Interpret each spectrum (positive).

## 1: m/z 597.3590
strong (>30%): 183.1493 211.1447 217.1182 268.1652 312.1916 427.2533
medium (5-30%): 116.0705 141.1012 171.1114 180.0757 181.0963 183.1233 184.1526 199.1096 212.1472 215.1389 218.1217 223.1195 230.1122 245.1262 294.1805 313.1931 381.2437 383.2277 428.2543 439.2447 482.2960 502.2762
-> C28H49N6O8+; most likely C28H48N6O8 as [M+H]+. No structure assigned. Class: Polypeptides. Retention time: 184 s.
Peaks:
116.0705 C5H10NO2+
141.1012 C7H13N2O+
180.0757 C8H10N3O2+
181.0963 C9H13N2O2+
183.1233 C8H15N4O+
183.1493 C10H19N2O+
211.1447 C11H19N2O2+
215.1389 C10H19N2O3+
268.1652 C13H22N3O3+
482.2960 C23H40N5O6+

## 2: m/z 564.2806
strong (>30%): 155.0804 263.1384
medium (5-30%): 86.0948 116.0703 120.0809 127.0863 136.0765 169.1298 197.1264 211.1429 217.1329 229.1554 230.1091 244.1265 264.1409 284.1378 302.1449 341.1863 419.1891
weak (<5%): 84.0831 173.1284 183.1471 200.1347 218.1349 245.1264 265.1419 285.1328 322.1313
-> C30H38N5O6+; most likely C30H37N5O6 as [M+H]+. No structure assigned. Class: Polypeptides. Retention time: 240 s.
Structure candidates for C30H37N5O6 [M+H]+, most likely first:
NCC(=O)N1CCCC1C(=O)NC(Cc1ccccc1)C(=O)N1CCCC1C(=O)NC(Cc1ccccc1)C(=O)O (in silico) (0.22)
other (0.78)
Peaks:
86.0948 C5H12N+
116.0703 C5H10NO2+
120.0809 C8H10N+
127.0863 C6H11N2O+
136.0765 C8H10NO+
173.1284 C8H17N2O2+
217.1329 C13H17N2O+
229.1554 C11H21N2O3+
263.1384 C14H19N2O3+
302.1449 C11H20N5O5+

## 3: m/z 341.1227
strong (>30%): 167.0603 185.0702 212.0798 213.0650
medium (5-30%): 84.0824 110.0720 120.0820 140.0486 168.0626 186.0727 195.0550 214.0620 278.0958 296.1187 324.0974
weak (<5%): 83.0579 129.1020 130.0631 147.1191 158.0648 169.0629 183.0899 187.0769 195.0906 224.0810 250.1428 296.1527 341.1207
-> C17H17N4O4+; most likely C17H16N4O4 as [M+H]+. No structure assigned. Retention time: 253 s.
Structure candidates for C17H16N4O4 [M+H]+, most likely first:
NC(=O)CCC(NC(=O)c1cc2c(cn1)[nH]c1ccccc12)C(=O)O (0.19)
NC(=O)CCC(NC(=O)c1nccc2c1[nH]c1ccccc12)C(=O)O (in silico) (0.06)
other (0.75)
Peaks:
84.0824 C5H10N+
110.0720 C5H8N3+
120.0820 C8H10N+
140.0486 C10H6N+
167.0603 C11H7N2+
185.0702 C11H9N2O+
195.0550 C12H7N2O+
195.0906 C13H11N2+
213.0650 C12H9N2O2+
214.0620 C11H8N3O2+
224.0810 C13H10N3O+
278.0958 C16H12N3O2+ (CH5NO2 lost)
324.0974 C17H14N3O4+ (NH3 lost)
341.1207 C17H17N4O4+ precursor

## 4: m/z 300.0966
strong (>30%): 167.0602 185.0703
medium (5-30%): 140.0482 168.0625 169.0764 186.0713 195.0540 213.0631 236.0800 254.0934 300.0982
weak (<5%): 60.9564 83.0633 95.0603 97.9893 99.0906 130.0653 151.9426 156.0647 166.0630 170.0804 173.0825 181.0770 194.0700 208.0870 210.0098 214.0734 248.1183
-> C15H14N3O4+; most likely C15H13N3O4 as [M+H]+. No structure assigned. Retention time: 261 s.
Structure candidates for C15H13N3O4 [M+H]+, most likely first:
O=C(NC(CO)C(=O)O)c1cc2c(cn1)[nH]c1ccccc12 (in silico) (0.16)
O=C(NC(CO)C(=O)O)c1nccc2c1[nH]c1ccccc12 (in silico) (0.04)
other (0.80)
Peaks:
140.0482 C10H6N+
167.0602 C11H7N2+
169.0764 C11H9N2+
185.0703 C11H9N2O+
195.0540 C12H7N2O+
254.0934 C14H12N3O2+ (CH2O2 lost)
300.0982 C15H14N3O4+ precursor

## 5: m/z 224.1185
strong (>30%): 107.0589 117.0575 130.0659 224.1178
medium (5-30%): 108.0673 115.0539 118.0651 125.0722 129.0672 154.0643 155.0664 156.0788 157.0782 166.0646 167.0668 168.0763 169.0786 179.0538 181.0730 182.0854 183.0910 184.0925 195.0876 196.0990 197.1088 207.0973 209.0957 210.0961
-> The ion is C14H14N3+. Class: Indoles and derivatives. Retention time: 270 s.
Peaks:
107.0589 C6H7N2+
115.0539 C9H7+
118.0651 C8H8N+
130.0659 C9H8N+ (C5H6N2 lost)
154.0643 C11H8N+ (C3H6N2 lost)
166.0646 C12H8N+ (C2H6N2 lost)
183.0910 C12H11N2+ (C2H3N lost)
197.1088 C13H13N2+ (HCN lost)
224.1178 C14H14N3+ precursor

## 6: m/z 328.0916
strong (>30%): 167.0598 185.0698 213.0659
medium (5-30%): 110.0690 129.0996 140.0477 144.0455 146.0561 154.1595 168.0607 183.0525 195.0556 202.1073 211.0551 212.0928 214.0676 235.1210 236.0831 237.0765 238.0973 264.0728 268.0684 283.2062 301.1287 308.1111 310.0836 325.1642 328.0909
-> C16H14N3O5+; most likely C16H13N3O5 as [M+H]+. No structure assigned. Class: Carboxylic acids and derivatives. Retention time: 270 s.
Structure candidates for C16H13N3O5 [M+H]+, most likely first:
O=C(O)CC(NC(=O)c1nccc2c1[nH]c1ccccc12)C(=O)O (in silico) (0.14)
O=C(O)CC(NC(=O)c1cc2c(cn1)[nH]c1ccccc12)C(=O)O (in silico) (0.07)
other (0.79)
Peaks:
144.0455 C9H6NO+
146.0561 C4H8N3O3+
167.0598 C11H7N2+
185.0698 C11H9N2O+
195.0556 C12H7N2O+
213.0659 C12H9N2O2+
236.0831 C14H10N3O+ (C2H4O4 lost)
238.0973 C14H12N3O+ (C2H2O4 lost)
310.0836 C16H12N3O4+ (H2O lost)
328.0909 C16H14N3O5+ precursor

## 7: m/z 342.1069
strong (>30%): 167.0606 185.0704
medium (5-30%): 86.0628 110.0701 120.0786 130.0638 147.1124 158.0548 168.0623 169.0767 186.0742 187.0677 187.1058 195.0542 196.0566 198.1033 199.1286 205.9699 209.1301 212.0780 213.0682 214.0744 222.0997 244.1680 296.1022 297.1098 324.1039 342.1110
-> C17H16N3O5+; most likely C17H15N3O5 as [M+H]+. No structure assigned. Class: Carboxylic acids and derivatives. Retention time: 274 s.
Structure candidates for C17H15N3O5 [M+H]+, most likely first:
O=C(O)CCC(NC(=O)c1cc2c(cn1)[nH]c1ccccc12)C(=O)O (in silico) (0.12)
O=C(O)CCC(NC(=O)c1nccc2c1[nH]c1ccccc12)C(=O)O (in silico) (0.08)
other (0.80)
Peaks:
110.0701 C5H8N3+
130.0638 C9H8N+
158.0548 C5H8N3O3+
167.0606 C11H7N2+
169.0767 C11H9N2+
185.0704 C11H9N2O+
195.0542 C12H7N2O+
198.1033 C12H12N3+
213.0682 C12H9N2O2+
296.1022 C16H14N3O3+ (CH2O2 lost)
342.1110 C17H16N3O5+ precursor

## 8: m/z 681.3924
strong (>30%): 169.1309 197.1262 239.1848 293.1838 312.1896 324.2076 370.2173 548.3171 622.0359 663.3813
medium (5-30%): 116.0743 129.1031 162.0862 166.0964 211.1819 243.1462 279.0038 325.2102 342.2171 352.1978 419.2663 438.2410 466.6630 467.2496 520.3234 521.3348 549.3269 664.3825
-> Formula C40H49FN6O3 ([M+H]+), rings plus double bonds: 19. No structure assigned. Retention time: 314 s.
Peaks:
129.1031 C6H13N2O+
211.1819 C12H23N2O+
243.1462 C10H19N4O3+
293.1838 C16H25N2O3+
312.1896 C19H23FN3+
663.3813 C40H48FN6O2+ (H2O lost)

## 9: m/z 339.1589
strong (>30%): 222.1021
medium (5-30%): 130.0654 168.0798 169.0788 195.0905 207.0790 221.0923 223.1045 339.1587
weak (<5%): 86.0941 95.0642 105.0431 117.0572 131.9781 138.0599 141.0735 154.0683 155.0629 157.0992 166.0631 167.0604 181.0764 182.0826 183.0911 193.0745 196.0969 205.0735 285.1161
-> C22H19N4+; most likely C22H18N4 as [M+H]+. No structure assigned. Class: Indoles and derivatives. Retention time: 340 s.
Structure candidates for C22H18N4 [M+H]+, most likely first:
2,5-bis(3-indolylmethyl)pyrazine, c1ccc2c(Cc3cnc(Cc4c[nH]c5ccccc45)cn3)c[nH]c2c1 (0.45)
other (0.55)
Peaks:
130.0654 C9H8N+
168.0798 C12H10N+
195.0905 C13H11N2+
222.1021 C14H12N3+
339.1587 C22H19N4+ precursor

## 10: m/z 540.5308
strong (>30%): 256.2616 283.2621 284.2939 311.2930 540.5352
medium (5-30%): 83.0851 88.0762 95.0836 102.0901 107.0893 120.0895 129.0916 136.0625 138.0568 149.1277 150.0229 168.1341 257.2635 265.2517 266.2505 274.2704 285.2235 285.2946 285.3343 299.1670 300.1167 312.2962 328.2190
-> The ion is C34H70NO3+. Retention time: 521 s.
Peaks:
83.0851 C6H11+
88.0762 C4H10NO+
102.0901 C5H12NO+
129.0916 C7H13O2+
256.2616 C16H34NO+
265.2517 C18H33O+
266.2505 C17H32NO+
283.2621 C18H35O2+
284.2939 C18H38NO+
311.2930 C20H39O2+
540.5352 C34H70NO3+ precursor

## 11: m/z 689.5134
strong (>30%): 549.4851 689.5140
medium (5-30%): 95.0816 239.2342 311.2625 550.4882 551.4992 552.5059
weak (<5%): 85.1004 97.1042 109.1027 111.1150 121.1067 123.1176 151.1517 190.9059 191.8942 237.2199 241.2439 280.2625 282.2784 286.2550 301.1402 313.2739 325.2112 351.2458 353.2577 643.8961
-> C38H74O8P+; most likely C38H73O8P as [M+H]+. No structure assigned. Class: Glycerophospholipids. Retention time: 573 s.
Structure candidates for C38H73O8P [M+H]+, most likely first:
CCCCCCC=CCCCCCCCC(=O)OC(COC(=O)CCCCCCCCCCCCCCC)COP(=O)(O)OCCC (0.38)
other (0.62)
Peaks:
85.1004 C6H13+
109.1027 C8H13+
123.1176 C9H15+
237.2199 C16H29O+
313.2739 C19H37O3+
689.5140 C38H74O8P+ precursor

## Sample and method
Source given for the study: environmental samples
MS platform: maXis
Preparation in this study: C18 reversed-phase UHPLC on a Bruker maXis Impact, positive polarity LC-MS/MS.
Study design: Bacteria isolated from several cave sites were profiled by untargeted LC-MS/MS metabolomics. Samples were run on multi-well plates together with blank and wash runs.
Material: bacterial isolate
Setting: cave
Data set: Cave Bacteria Metabolic Profiling
Repository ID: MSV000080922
